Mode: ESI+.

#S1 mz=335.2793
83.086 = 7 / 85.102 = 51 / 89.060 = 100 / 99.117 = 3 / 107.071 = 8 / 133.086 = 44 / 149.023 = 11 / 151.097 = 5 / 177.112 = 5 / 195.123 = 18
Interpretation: Ion C18H39O5+, likely [M+H]+ of C18H38O5; structure open. Estimated probability 0.98. It comes off at 20.9 min.
Annotated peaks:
- 83.086 C6H11+
- 85.102 C6H13+
- 107.071 C4H11O3+
- 151.097 C6H15O4+
Candidates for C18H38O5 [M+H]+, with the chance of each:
- 2-[2-[2-(2-decoxyethoxy)ethoxy]ethoxy]ethanol, CCCCCCCCCCOCCOCCOCCOCCO (30%)
- 2-[2-[2-[2-(3-methylnonoxy)ethoxy]ethoxy]ethoxy]ethanol, CCCCCCC(C)CCOCCOCCOCCOCCO (7%)
- 2-[2-[2-[2-(8-methylnonoxy)ethoxy]ethoxy]ethoxy]ethanol, CC(C)CCCCCCCOCCOCCOCCOCCO (6%)
- 2-[2-[2-[2-(7-methylnonoxy)ethoxy]ethoxy]ethoxy]ethanol, CCC(C)CCCCCCOCCOCCOCCOCCO (3%)
- something else (54%)

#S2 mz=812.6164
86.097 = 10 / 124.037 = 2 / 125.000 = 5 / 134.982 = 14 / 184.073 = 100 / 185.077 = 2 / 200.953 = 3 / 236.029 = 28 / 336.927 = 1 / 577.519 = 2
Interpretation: Level 3: PC 38:3 | C46H86NO8P | [M+H]+. It comes off at 21.0 min.
Annotated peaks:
- 86.097 C5H12N+
- 125.000 C2H6O4P+
- 184.073 C5H15NO4P+

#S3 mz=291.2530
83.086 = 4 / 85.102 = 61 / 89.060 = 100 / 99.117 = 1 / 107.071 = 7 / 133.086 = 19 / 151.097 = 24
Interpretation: Ion C16H35O4+, likely [M+H]+ of C16H34O4; structure open. Class: Organooxygen compounds. Estimated probability 1.00. It comes off at 21.0 min.
Annotated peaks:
- 85.102 C6H13+
- 107.071 C4H11O3+
- 151.097 C6H15O4+
Candidates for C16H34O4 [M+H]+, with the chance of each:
- 2-[2-(2-decoxyethoxy)ethoxy]ethanol, CCCCCCCCCCOCCOCCOCCO (30%)
- 2-[2-[2-(8-methylnonoxy)ethoxy]ethoxy]ethanol, CC(C)CCCCCCCOCCOCCOCCO (16%)
- 2-[2-[2-(7-methylnonoxy)ethoxy]ethoxy]ethanol, CCC(C)CCCCCCOCCOCCOCCO (6%)
- 2-[2-[2-(3-methylnonoxy)ethoxy]ethoxy]ethanol, CCCCCCC(C)CCOCCOCCOCCO (6%)
- something else (42%)

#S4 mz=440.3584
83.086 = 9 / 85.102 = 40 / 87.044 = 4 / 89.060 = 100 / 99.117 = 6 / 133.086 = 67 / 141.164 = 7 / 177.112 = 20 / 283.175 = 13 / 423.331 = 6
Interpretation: Ion C22H50NO7+, likely [M+NH4]+ of C22H46O7; structure open. Class: Organooxygen compounds. Estimated probability 0.99. It comes off at 20.9 min.
Annotated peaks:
- 83.086 C6H11+
- 85.102 C6H13+
- 87.044 C4H7O2+
- 89.060 C4H9O2+
- 99.117 C7H15+
- 133.086 C6H13O3+
- 141.164 C10H21+
- 177.112 C8H17O4+
- 283.175 C12H27O7+
Candidates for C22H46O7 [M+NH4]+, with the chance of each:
- CCCCCCCCCCOCCOCCOCCOCCOCCOCCO (45%)
- CC(C)CCCCCCCOCCOCCOCCOCCOCCOCCO (6%)
- something else (49%)

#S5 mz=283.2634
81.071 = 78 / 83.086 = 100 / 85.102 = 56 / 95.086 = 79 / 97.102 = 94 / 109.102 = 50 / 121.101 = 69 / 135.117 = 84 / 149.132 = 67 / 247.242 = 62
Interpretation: The ion is C18H35O2+. Estimated probability 1.00. It comes off at 21.0 min.
Annotated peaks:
- 81.071 C6H9+
- 83.086 C6H11+
- 85.102 C6H13+
- 95.086 C7H11+
- 97.102 C7H13+
- 109.102 C8H13+
- 121.101 C9H13+
- 135.117 C10H15+
- 149.132 C11H17+

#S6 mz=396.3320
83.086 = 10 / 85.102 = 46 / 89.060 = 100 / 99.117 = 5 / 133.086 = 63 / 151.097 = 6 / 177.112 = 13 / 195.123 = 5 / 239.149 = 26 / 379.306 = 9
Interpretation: Ion C20H46NO6+, likely [M+NH4]+ of C20H42O6; structure open. Estimated probability 0.97. It comes off at 20.9 min.
Annotated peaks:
- 83.086 C6H11+
- 85.102 C6H13+
- 89.060 C4H9O2+
- 99.117 C7H15+
- 133.086 C6H13O3+
- 151.097 C6H15O4+
- 177.112 C8H17O4+
- 195.123 C8H19O5+
Candidates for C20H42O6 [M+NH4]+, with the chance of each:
- 2-[2-[2-[2-(2-decoxyethoxy)ethoxy]ethoxy]ethoxy]ethanol, CCCCCCCCCCOCCOCCOCCOCCOCCO (52%)
- CCCCC(C)CCCCOCCOCCOCCOCCOCCO (6%)
- CCCCCCC(C)CCOCCOCCOCCOCCOCCO (5%)
- CC(C)CCCCCCCOCCOCCOCCOCCOCCO (4%)
- CCCCCC(C)CCCOCCOCCOCCOCCOCCO (4%)
- something else (29%)

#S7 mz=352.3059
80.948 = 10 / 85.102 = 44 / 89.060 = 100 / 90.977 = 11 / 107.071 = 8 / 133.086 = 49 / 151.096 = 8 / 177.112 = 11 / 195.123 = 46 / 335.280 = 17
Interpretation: Ion C18H42NO5+, likely [M+NH4]+ of C18H38O5; structure open. Class: Organooxygen compounds. Estimated probability 0.98. It comes off at 21.0 min.
Annotated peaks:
- 85.102 C6H13+
- 107.071 C4H11O3+
- 151.096 C6H15O4+
- 195.123 C8H19O5+
- 335.280 C18H39O5+ (NH3 lost)
Candidates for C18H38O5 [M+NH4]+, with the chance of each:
- 2-[2-[2-(2-decoxyethoxy)ethoxy]ethoxy]ethanol, CCCCCCCCCCOCCOCCOCCOCCO (20%)
- 2-[2-[2-[2-(8-methylnonoxy)ethoxy]ethoxy]ethoxy]ethanol, CC(C)CCCCCCCOCCOCCOCCOCCO (5%)
- something else (75%)

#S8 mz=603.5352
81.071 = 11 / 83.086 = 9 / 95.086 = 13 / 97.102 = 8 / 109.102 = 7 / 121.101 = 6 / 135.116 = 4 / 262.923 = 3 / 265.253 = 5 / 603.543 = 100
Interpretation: Precursor ion composition C39H71O4+; no structure assigned. It comes off at 20.8 min.
Annotated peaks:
- 81.071 C6H9+
- 83.086 C6H11+
- 95.086 C7H11+
- 97.102 C7H13+
- 109.102 C8H13+
- 121.101 C9H13+
- 603.543 C39H71O4+ (precursor)

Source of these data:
Species: Homo sapiens
Acquired on: Exactive (Thermo Scientific)
Preparation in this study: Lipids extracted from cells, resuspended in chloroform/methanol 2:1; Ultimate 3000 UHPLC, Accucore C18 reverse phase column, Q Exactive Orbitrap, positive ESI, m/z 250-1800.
Strain: HepG2
Material: hepatoma cells
Treatment: palmitate
Extract: chloroform/methanol
Project: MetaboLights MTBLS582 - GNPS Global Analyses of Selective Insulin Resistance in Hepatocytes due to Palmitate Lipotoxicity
Keywords: Homo sapiens
